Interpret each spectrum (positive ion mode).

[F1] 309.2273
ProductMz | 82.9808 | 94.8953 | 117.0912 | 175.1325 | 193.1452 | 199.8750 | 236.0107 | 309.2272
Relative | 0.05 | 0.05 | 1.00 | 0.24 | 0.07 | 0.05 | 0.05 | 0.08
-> Ion C15H33O6+, likely [M+H]+ of C15H32O6; structure open. Likely class: Organooxygen compounds.
Possible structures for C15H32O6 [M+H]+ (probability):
  PPG (5), CC(O)COC(C)COC(C)COC(C)COC(C)CO (0.20)
  OCCCOCCCOCCCOCCCOCCCO (0.10)
  CC(O)COCC(C)OC(C)COCC(C)OC(C)CO (0.08)
  CC(O)COC(C)COCC(C)OCC(C)OCC(C)O (0.05)
  CC(O)COCC(C)OCC(C)OCC(C)OCC(C)O (in silico) (0.03)
  something else (0.54)
Peak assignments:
  309.2272 C15H33O6+ precursor
  175.1325 C9H19O3+ loss of C6H14O3
  117.0912 C6H13O2+ loss of C9H20O4

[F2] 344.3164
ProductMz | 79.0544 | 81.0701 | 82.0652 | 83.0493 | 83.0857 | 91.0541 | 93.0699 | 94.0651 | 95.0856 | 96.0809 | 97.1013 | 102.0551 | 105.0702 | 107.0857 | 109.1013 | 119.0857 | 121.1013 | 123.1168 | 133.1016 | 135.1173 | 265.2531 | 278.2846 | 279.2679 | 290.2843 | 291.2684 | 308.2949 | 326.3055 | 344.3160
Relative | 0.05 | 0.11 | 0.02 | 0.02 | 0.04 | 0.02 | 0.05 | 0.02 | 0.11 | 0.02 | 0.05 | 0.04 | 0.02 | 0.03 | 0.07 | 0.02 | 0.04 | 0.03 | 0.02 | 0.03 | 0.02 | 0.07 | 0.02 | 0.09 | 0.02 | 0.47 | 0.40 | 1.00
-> Ion C20H42NO3+, likely [M+H]+ of C20H41NO3; structure open.
Peak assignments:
  344.3160 C20H42NO3+ precursor
  326.3055 C20H40NO2+ loss of H2O
  308.2949 C20H38NO+ loss of 2 H2O
  290.2843 C20H36N+ loss of 3 H2O
  279.2679 C19H35O+ loss of CH7NO2
  278.2846 C19H36N+ loss of CH6O3
  135.1173 C10H15+
  123.1168 C9H15+
  121.1013 C9H13+
  109.1013 C8H13+
  107.0857 C8H11+
  105.0702 C8H9+
  102.0551 C4H8NO2+
  97.1013 C7H13+
  96.0809 C6H10N+
  95.0856 C7H11+
  93.0699 C7H9+
  91.0541 C7H7+
  83.0857 C6H11+
  83.0493 C5H7O+
  81.0701 C6H9+
  79.0544 C6H7+

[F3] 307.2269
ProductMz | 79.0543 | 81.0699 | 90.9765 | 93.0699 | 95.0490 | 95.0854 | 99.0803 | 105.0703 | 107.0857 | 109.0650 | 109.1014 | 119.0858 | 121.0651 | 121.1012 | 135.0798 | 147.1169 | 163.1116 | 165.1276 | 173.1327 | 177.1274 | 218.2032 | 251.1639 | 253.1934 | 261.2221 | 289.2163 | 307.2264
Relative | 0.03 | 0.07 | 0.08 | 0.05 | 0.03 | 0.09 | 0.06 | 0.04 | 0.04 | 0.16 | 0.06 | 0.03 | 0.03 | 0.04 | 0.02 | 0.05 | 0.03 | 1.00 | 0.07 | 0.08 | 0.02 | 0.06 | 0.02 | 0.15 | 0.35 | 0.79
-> Composition C19H31O3+; not identified further.
Peak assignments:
  307.2264 C19H31O3+ precursor
  289.2163 C19H29O2+ loss of H2O
  261.2221 C18H29O+ loss of CH2O2
  251.1639 C15H23O3+ loss of C4H8
  177.1274 C12H17O+ loss of C7H14O2
  173.1327 C13H17+ loss of C6H14O3
  165.1276 C11H17O+ loss of C8H14O2
  147.1169 C11H15+ loss of C8H16O3
  121.1012 C9H13+ loss of C10H18O3
  109.1014 C8H13+ loss of C11H18O3
  109.0650 C7H9O+ loss of C12H22O2
  107.0857 C8H11+
  99.0803 C6H11O+
  95.0854 C7H11+
  93.0699 C7H9+
  81.0699 C6H9+

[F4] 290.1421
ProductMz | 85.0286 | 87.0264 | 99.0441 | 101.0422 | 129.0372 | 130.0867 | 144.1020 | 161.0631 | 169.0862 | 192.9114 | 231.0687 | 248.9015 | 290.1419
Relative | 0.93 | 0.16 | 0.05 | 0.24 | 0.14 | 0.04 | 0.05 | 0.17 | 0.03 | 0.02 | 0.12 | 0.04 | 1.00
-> Composition C13H24NO4S+; not identified further. Likely class: Fatty Acyls.
Peak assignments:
  290.1419 C13H24NO4S+ precursor
  231.0687 C10H15O4S+ loss of C3H9N
  161.0631 C7H13O2S+ loss of C6H11NO2
  144.1020 C7H14NO2+ loss of C6H10O2S
  130.0867 C6H12NO2+ loss of C7H12O2S
  129.0372 C6H9OS+ loss of C7H15NO3
  101.0422 C5H9S+ loss of C8H15NO4
  99.0441 C5H7O2+ loss of C8H17NO2S
  87.0264 C4H7S+
  85.0286 C4H5O2+

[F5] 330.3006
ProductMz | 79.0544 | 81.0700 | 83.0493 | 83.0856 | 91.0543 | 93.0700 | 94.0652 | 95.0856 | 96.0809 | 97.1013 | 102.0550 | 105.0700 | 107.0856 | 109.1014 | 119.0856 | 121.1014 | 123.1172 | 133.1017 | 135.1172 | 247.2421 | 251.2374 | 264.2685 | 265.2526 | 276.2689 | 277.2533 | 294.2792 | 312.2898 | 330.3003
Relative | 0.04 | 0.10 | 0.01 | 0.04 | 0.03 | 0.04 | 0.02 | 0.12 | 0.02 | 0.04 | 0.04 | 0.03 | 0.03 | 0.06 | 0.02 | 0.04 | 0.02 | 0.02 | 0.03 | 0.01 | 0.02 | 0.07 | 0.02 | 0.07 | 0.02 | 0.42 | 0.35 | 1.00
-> Ion C19H40NO3+, likely [M+H]+ of C19H39NO3; structure open.
Peak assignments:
  330.3003 C19H40NO3+ precursor
  312.2898 C19H38NO2+ loss of H2O
  294.2792 C19H36NO+ loss of 2 H2O
  277.2533 C19H33O+ loss of 2 H2O + NH3
  276.2689 C19H34N+ loss of 3 H2O
  265.2526 C18H33O+ loss of CH7NO2
  264.2685 C18H34N+ loss of CH6O3
  251.2374 C17H31O+ loss of C2H9NO2
  135.1172 C10H15+ loss of C9H25NO3
  123.1172 C9H15+
  121.1014 C9H13+
  119.0856 C9H11+
  109.1014 C8H13+
  107.0856 C8H11+
  105.0700 C8H9+
  102.0550 C4H8NO2+
  97.1013 C7H13+
  96.0809 C6H10N+
  95.0856 C7H11+
  94.0652 C6H8N+
  93.0700 C7H9+
  91.0543 C7H7+
  83.0856 C6H11+
  81.0700 C6H9+
  79.0544 C6H7+

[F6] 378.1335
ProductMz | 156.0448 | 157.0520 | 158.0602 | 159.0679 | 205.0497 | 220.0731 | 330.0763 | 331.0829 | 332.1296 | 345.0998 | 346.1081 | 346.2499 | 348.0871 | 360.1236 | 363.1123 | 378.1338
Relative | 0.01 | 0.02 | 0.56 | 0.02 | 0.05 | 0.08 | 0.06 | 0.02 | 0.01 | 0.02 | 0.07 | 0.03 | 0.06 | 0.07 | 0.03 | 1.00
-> Composition C22H20NO5+; not identified further.
Peak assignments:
  378.1338 C22H20NO5+ precursor
  360.1236 C22H18NO4+ loss of H2O
  348.0871 C20H14NO5+ loss of C2H6
  346.1081 C21H16NO4+ loss of CH4O
  330.0763 C20H12NO4+ loss of C2H8O
  220.0731 C12H12O4+•
  205.0497 C11H9O4+ loss of C11H11NO
  158.0602 C10H8NO+

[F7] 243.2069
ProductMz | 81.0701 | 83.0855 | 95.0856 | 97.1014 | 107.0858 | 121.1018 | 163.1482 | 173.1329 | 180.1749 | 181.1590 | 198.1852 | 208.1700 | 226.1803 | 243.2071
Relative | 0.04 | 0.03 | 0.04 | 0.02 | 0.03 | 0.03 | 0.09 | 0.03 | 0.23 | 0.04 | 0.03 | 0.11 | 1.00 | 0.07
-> Ion C13H27N2O2+, likely [M+H]+ of C13H26N2O2; structure open. Likely class: Fatty Acyls.
Possible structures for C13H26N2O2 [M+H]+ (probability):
  tridecanediamide, NC(=O)CCCCCCCCCCCC(N)=O (0.39)
  something else (0.61)
Peak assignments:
  243.2071 C13H27N2O2+ precursor
  226.1803 C13H24NO2+ loss of NH3
  208.1700 C13H22NO+ loss of H2O + NH3
  181.1590 C12H21O+ loss of CH6N2O
  180.1749 C12H22N+ loss of CH5NO2
  163.1482 C12H19+ loss of CH8N2O2
  95.0856 C7H11+ loss of C6H16N2O2
  81.0701 C6H9+ loss of C7H18N2O2

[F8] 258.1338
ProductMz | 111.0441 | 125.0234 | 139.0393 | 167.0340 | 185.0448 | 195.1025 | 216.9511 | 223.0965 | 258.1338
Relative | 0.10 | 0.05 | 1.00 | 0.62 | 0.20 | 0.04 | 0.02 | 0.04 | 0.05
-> Ion C12H20NO5+, likely [M+NH4]+ of C12H16O5; structure open.
Peak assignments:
  258.1338 C12H20NO5+ precursor
  223.0965 C12H15O4+ loss of H2O + NH3
  195.1025 C11H15O3+ loss of CH5NO2
  185.0448 C8H9O5+ loss of C4H11N
  139.0393 C7H7O3+ loss of C5H13NO2
  125.0234 C6H5O3+ loss of C6H15NO2
  111.0441 C6H7O2+ loss of C6H13NO3

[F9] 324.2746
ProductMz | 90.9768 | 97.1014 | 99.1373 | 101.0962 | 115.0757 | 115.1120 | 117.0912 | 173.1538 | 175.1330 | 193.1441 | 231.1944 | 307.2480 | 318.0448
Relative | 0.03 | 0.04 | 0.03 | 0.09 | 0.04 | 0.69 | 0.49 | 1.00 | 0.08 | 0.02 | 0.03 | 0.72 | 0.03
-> Ion C16H38NO5+, likely [M+NH4]+ of C16H34O5; structure open. Likely class: Organooxygen compounds.
Possible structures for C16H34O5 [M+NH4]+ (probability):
  CCCCOCC(C)OCC(C)OCC(C)OCC(C)O (0.45)
  3-[3-[3-(3-butoxypropoxy)propoxy]propoxy]propan-1-ol, CCCCOCCCOCCCOCCCOCCCO (0.16)
  2-[2-[2-(2-butoxypropoxy)propoxy]propoxy]propan-1-ol, CCCCOC(C)COC(C)COC(C)COC(C)CO (0.04)
  something else (0.35)
Peak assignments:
  307.2480 C16H35O5+ loss of NH3
  175.1330 C9H19O3+ loss of C7H19NO2
  173.1538 C10H21O2+ loss of C6H17NO3
  117.0912 C6H13O2+
  115.1120 C7H15O+
  101.0962 C6H13O+

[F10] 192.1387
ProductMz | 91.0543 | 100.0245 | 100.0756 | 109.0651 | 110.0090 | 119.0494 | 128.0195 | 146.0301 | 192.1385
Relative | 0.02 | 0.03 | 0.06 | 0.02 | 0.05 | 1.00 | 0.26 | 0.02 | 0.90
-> Composition C12H18NO+; not identified further.
Peak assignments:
  192.1385 C12H18NO+ precursor
  119.0494 C8H7O+ loss of C4H11N
  100.0756 C5H10NO+ loss of C7H8

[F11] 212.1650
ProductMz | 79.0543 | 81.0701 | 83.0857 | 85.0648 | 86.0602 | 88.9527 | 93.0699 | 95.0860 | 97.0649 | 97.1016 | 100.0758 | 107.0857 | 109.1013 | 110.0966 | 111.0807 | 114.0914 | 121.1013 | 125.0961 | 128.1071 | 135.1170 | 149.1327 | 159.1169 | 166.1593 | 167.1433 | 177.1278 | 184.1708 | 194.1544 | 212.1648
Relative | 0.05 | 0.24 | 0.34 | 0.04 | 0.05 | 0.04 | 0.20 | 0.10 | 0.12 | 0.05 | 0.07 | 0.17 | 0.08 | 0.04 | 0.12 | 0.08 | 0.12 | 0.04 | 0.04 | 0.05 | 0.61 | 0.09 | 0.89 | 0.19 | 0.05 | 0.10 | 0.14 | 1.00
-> Composition C12H22NO2+; not identified further.
Peak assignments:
  212.1648 C12H22NO2+ precursor
  194.1544 C12H20NO+ loss of H2O
  184.1708 C11H22NO+ loss of CO
  177.1278 C12H17O+ loss of H2O + NH3
  167.1433 C11H19O+ loss of CH3NO
  166.1593 C11H20N+ loss of CH2O2
  159.1169 C12H15+ loss of 2 H2O + NH3
  149.1327 C11H17+ loss of CH5NO2
  135.1170 C10H15+ loss of C2H7NO2
  128.1071 C7H14NO+ loss of C5H8O
  125.0961 C8H13O+ loss of C4H9NO
  121.1013 C9H13+ loss of C3H9NO2
  114.0914 C6H12NO+ loss of C6H10O
  111.0807 C7H11O+ loss of C5H11NO
  109.1013 C8H13+ loss of C4H9NO2
  107.0857 C8H11+ loss of C4H11NO2
  100.0758 C5H10NO+ loss of C7H12O
  97.1016 C7H13+ loss of C5H9NO2
  97.0649 C6H9O+ loss of C6H13NO
  95.0860 C7H11+ loss of C5H11NO2
  93.0699 C7H9+ loss of C5H13NO2
  86.0602 C4H8NO+ loss of C8H14O
  85.0648 C5H9O+ loss of C7H13NO
  83.0857 C6H11+ loss of C6H11NO2
  81.0701 C6H9+ loss of C6H13NO2
  79.0543 C6H7+ loss of C6H15NO2

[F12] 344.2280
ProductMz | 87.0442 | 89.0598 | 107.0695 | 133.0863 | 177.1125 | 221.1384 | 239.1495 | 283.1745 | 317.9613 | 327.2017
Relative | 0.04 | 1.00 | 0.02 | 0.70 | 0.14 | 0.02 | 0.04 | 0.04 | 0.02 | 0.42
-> Best structure, with high confidence: heptaethylene glycol, OCCOCCOCCOCCOCCOCCOCCO (C14H30O8, [M+NH4]+).
Possible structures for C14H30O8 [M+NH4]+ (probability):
  heptaethylene glycol, OCCOCCOCCOCCOCCOCCOCCO (0.96)
  something else (0.04)
Peak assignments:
  327.2017 C14H31O8+ loss of NH3
  177.1125 C8H17O4+ (*CCOCCOCCOCCO)
  133.0863 C6H13O3+ (*CCOCCOCCO)
  89.0598 C4H9O2+ (*CCOCCO)
  87.0442 C4H7O2+

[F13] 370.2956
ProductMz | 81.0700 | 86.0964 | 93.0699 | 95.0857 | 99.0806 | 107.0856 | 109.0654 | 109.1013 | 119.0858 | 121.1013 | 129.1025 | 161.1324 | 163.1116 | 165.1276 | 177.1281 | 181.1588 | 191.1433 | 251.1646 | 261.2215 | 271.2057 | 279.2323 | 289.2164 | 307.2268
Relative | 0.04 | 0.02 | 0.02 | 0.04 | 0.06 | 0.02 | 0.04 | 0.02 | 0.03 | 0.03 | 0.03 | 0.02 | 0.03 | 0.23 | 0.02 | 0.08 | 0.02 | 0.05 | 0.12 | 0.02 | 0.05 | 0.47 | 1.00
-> Composition C21H40NO4+; not identified further.
Peak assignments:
  307.2268 C19H31O3+ loss of C2H9NO
  289.2164 C19H29O2+ loss of C2H11NO2
  279.2323 C18H31O2+ loss of C3H9NO2
  261.2215 C18H29O+ loss of C3H11NO3
  181.1588 C12H21O+ loss of C9H19NO3
  165.1276 C11H17O+
  99.0806 C6H11O+

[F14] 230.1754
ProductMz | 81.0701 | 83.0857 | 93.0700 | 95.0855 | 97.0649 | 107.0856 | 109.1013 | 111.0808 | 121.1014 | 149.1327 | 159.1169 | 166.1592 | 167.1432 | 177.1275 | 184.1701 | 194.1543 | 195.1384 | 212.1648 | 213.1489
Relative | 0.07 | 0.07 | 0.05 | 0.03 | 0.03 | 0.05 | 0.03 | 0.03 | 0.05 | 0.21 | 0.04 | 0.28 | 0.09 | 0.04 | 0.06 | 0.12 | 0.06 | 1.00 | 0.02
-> Ion C12H24NO3+, likely [M+H]+ of C12H23NO3; structure open.
Possible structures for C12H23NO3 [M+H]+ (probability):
  12-amino-12-oxododecanoic acid, NC(=O)CCCCCCCCCCC(=O)O (in silico) (0.21)
  something else (0.79)
Peak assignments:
  212.1648 C12H22NO2+ loss of H2O
  195.1384 C12H19O2+ loss of H2O + NH3
  194.1543 C12H20NO+ loss of 2 H2O
  184.1701 C11H22NO+ loss of CH2O2
  167.1432 C11H19O+ loss of CH5NO2
  166.1592 C11H20N+ loss of CH2O2 + H2O
  149.1327 C11H17+ loss of CH7NO3
  121.1014 C9H13+ loss of C3H11NO3
  107.0856 C8H11+ loss of C4H13NO3
  93.0700 C7H9+ loss of C5H15NO3
  83.0857 C6H11+ loss of C6H13NO3
  81.0701 C6H9+ loss of C6H15NO3

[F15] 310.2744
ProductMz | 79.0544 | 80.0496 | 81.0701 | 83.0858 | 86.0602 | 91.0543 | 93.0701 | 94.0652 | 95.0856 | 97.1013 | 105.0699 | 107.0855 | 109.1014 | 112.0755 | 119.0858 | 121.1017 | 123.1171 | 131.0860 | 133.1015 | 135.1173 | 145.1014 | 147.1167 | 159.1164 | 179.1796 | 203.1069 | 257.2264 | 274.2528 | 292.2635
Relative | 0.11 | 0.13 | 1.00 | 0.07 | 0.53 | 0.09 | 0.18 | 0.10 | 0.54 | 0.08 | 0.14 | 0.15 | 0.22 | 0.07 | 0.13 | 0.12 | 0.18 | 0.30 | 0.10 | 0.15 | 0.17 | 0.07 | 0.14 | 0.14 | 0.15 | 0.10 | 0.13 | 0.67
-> Composition C19H36NO2+; not identified further.
Peak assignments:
  292.2635 C19H34NO+ loss of H2O
  274.2528 C19H32N+ loss of 2 H2O
  257.2264 C19H29+ loss of 2 H2O + NH3
  179.1796 C13H23+ loss of C6H13NO2
  159.1164 C12H15+ loss of C7H21NO2
  147.1167 C11H15+ loss of C8H21NO2
  145.1014 C11H13+ loss of C8H23NO2
  135.1173 C10H15+ loss of C9H21NO2
  133.1015 C10H13+ loss of C9H23NO2
  131.0860 C10H11+ loss of C9H25NO2
  123.1171 C9H15+ loss of C10H21NO2
  121.1017 C9H13+ loss of C10H23NO2
  119.0858 C9H11+ loss of C10H25NO2
  112.0755 C6H10NO+ loss of C13H26O
  109.1014 C8H13+
  107.0855 C8H11+
  105.0699 C8H9+
  97.1013 C7H13+
  95.0856 C7H11+
  94.0652 C6H8N+
  93.0701 C7H9+
  91.0543 C7H7+
  86.0602 C4H8NO+
  83.0858 C6H11+
  81.0701 C6H9+
  80.0496 C5H6N+
  79.0544 C6H7+

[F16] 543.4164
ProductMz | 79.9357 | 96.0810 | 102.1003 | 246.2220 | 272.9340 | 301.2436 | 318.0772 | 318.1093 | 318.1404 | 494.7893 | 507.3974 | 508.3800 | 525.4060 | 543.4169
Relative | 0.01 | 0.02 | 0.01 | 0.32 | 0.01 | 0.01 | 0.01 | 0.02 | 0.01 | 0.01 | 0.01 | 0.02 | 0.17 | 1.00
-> Composition C33H55N2O4+; not identified further.
Peak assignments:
  543.4169 C33H55N2O4+ precursor
  525.4060 C33H53N2O3+ loss of H2O
  508.3800 C33H50NO3+ loss of H2O + NH3
  246.2220 C17H28N+
  96.0810 C6H10N+

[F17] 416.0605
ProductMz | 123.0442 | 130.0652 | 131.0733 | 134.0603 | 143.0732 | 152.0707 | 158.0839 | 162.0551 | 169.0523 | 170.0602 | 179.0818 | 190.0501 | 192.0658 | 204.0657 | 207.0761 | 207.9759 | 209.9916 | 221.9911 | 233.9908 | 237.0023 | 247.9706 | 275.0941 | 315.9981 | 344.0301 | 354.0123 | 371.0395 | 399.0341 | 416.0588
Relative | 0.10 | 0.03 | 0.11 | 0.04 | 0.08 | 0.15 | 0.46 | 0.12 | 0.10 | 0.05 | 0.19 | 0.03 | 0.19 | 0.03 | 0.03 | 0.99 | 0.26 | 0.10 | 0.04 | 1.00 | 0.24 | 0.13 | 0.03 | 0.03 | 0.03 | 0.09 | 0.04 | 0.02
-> Ion C19H19BrN3O3+, likely [M+H]+ of C19H18BrN3O3; structure open.
Possible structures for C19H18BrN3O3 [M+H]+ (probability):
  NC(Cc1c[nH]c2cc(Br)ccc12)C(=O)NC=Cc1ccc(O)c(O)c1 (in silico) (0.18)
  something else (0.82)
Peak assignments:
  416.0588 C19H19BrN3O3+ precursor
  399.0341 C19H16BrN2O3+ loss of NH3
  371.0395 C18H16BrN2O2+ loss of CH3NO
  275.0941 C18H13NO2+•
  247.9706 C11H7BrNO+ loss of C8H12N2O2
  237.0023 C10H10BrN2+ loss of C9H9NO3
  221.9911 C10H9BrN+ loss of C9H10N2O3
  209.9916 C9H9BrN+
  207.9759 C9H7BrN+
  192.0658 C10H10NO3+
  179.0818 C9H11N2O2+
  170.0602 C11H8NO+
  162.0551 C9H8NO2+
  158.0839 C10H10N2+•
  152.0707 C8H10NO2+
  134.0603 C8H8NO+
  131.0733 C9H9N+•
  123.0442 C7H7O2+

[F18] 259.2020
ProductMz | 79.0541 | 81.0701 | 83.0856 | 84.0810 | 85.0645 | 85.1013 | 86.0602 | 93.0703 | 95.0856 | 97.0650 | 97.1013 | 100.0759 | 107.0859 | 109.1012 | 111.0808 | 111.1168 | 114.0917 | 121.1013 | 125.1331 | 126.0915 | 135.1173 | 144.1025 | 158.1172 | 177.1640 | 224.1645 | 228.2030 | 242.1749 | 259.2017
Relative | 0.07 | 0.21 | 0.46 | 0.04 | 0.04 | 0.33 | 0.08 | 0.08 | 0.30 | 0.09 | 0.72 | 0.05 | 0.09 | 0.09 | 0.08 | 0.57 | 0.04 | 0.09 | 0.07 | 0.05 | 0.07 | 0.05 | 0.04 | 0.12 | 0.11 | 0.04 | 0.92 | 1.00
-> Composition C13H27N2O3+; not identified further.
Peak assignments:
  259.2017 C13H27N2O3+ precursor
  242.1749 C13H24NO3+ loss of NH3
  224.1645 C13H22NO2+ loss of H2O + NH3
  158.1172 C8H16NO2+ loss of C5H11NO
  144.1025 C7H14NO2+ loss of C6H13NO
  135.1173 C10H15+ loss of C3H12N2O3
  126.0915 C7H12NO+ loss of C6H15NO2
  125.1331 C9H17+ loss of C4H10N2O3
  121.1013 C9H13+ loss of C4H14N2O3
  114.0917 C6H12NO+ loss of C7H15NO2
  111.1168 C8H15+ loss of C5H12N2O3
  111.0808 C7H11O+ loss of C6H16N2O2
  109.1012 C8H13+ loss of C5H14N2O3
  107.0859 C8H11+ loss of C5H16N2O3
  100.0759 C5H10NO+ loss of C8H17NO2
  97.1013 C7H13+ loss of C6H14N2O3
  97.0650 C6H9O+ loss of C7H18N2O2
  95.0856 C7H11+ loss of C6H16N2O3
  93.0703 C7H9+ loss of C6H18N2O3
  86.0602 C4H8NO+ loss of C9H19NO2
  85.1013 C6H13+ loss of C7H14N2O3
  85.0645 C5H9O+ loss of C8H18N2O2
  83.0856 C6H11+ loss of C7H16N2O3
  81.0701 C6H9+ loss of C7H18N2O3
  79.0541 C6H7+ loss of C7H20N2O3

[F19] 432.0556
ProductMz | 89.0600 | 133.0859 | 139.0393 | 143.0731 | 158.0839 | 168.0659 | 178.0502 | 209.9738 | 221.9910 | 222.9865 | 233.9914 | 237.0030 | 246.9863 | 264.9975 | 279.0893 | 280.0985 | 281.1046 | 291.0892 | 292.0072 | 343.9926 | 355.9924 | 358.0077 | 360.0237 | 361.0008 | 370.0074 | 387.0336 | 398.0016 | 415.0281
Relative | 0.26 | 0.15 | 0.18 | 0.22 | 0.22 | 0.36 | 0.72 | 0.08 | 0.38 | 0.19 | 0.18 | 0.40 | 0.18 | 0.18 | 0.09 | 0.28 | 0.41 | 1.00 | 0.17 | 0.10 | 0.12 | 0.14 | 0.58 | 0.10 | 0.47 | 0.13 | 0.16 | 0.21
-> Ion C19H19BrN3O4+, likely [M+H]+ of C19H18BrN3O4; structure open.
Peak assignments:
  415.0281 C19H16BrN2O4+ loss of NH3
  387.0336 C18H16BrN2O3+ loss of CH3NO
  370.0074 C18H13BrNO3+ loss of CH6N2O
  360.0237 C17H15BrNO3+ loss of C2H4N2O
  358.0077 C17H13BrNO3+ loss of C2H6N2O
  355.9924 C17H11BrNO3+ loss of C2H8N2O
  343.9926 C16H11BrNO3+ loss of C3H8N2O
  291.0892 C18H13NO3+•
  281.1046 C17H15NO3+•
  264.9975 C11H10BrN2O+ loss of C8H9NO3
  246.9863 C11H8BrN2+ loss of C8H11NO4
  237.0030 C10H10BrN2+ loss of C9H9NO4
  233.9914 C11H9BrN+ loss of C8H10N2O4
  222.9865 C9H8BrN2+
  221.9910 C10H9BrN+
  178.0502 C9H8NO3+
  168.0659 C8H10NO3+
  158.0839 C10H10N2+•
  143.0731 C10H9N+•
  139.0393 C7H7O3+

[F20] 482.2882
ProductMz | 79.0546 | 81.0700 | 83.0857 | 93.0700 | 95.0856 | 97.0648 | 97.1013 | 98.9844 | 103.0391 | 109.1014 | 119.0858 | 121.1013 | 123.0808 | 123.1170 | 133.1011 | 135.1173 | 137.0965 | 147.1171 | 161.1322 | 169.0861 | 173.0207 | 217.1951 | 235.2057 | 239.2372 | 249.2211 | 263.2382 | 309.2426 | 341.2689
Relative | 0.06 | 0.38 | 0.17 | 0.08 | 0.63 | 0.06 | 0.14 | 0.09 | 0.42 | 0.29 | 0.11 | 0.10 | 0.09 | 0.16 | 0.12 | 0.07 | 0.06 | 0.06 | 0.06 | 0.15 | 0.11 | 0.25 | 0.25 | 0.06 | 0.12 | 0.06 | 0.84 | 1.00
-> Composition C22H45NO8P+; not identified further. Likely class: Glycerophospholipids.
Peak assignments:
  341.2689 C20H37O4+ loss of C2H8NO4P
  309.2426 C19H33O3+ loss of C3H12NO5P
  263.2382 C18H31O+
  249.2211 C17H29O+
  239.2372 C16H31O+
  235.2057 C16H27O+
  217.1951 C16H25+
  173.0207 C3H10O6P+
  169.0861 C9H13O3+
  161.1322 C12H17+
  147.1171 C11H15+
  137.0965 C9H13O+
  135.1173 C10H15+
  133.1011 C10H13+
  123.1170 C9H15+
  123.0808 C8H11O+
  121.1013 C9H13+
  119.0858 C9H11+
  109.1014 C8H13+
  103.0391 C4H7O3+
  98.9844 H4O4P+
  97.1013 C7H13+
  97.0648 C6H9O+
  95.0856 C7H11+
  93.0700 C7H9+
  83.0857 C6H11+
  81.0700 C6H9+
  79.0546 C6H7+

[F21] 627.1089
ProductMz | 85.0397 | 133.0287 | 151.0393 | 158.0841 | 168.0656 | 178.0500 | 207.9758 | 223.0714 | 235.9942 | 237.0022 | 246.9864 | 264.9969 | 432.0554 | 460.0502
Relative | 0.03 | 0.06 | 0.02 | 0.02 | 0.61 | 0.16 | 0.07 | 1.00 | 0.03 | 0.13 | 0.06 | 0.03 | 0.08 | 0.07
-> Ion C28H28BrN4O8+, likely [M+H]+ of C28H27BrN4O8; structure open.
Possible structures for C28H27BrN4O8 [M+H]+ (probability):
  NC(Cc1cc(O)c(O)c(O)c1)C(=O)NC(Cc1c[nH]c2cc(Br)ccc12)C(=O)NC=Cc1cc(O)c(O)c(O)c1 (in silico) (0.22)
  something else (0.78)
Peak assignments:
  460.0502 C20H19BrN3O5+ loss of C8H9NO3
  432.0554 C19H19BrN3O4+ loss of C9H9NO4
  246.9864 C11H8BrN2+
  237.0022 C10H10BrN2+
  223.0714 C10H11N2O4+
  207.9758 C9H7BrN+
  178.0500 C9H8NO3+
  168.0656 C8H10NO3+
  133.0287 C8H5O2+

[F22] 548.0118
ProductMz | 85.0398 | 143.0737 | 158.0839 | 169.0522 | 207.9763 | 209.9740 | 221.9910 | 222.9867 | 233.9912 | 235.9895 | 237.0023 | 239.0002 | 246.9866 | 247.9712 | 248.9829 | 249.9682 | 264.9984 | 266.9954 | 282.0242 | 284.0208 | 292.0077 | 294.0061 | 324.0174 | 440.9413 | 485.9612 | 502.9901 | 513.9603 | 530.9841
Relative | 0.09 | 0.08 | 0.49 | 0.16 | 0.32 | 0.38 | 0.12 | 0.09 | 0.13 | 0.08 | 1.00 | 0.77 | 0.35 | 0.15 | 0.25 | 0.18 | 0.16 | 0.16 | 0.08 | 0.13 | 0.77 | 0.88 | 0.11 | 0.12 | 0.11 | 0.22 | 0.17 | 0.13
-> Formula only (level 4): C13H18BrN5O14, [M+H]+.
Peak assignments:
  530.9841 C13H16BrN4O14+ loss of NH3
  502.9901 C12H16BrN4O13+ loss of CH3NO
  440.9413 C11H10BrN2O12+ loss of C2H9N3O2
  294.0061 C3H8N3O13+
  266.9954 C2H7N2O13+
  247.9712 C11H7BrNO+
  246.9866 C11H8BrN2+
  233.9912 C11H9BrN+
  207.9763 C9H7BrN+
  169.0522 C11H7NO+•
  158.0839 C10H10N2+•
  85.0398 C3H5N2O+

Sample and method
Mass spectrometer: Q Exactive
Preparation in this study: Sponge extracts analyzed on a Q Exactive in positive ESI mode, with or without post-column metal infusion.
Sample: method: positive mode, no metal infusion; material: sponge extract
Study: 06102022 QE pos-mode
Accession: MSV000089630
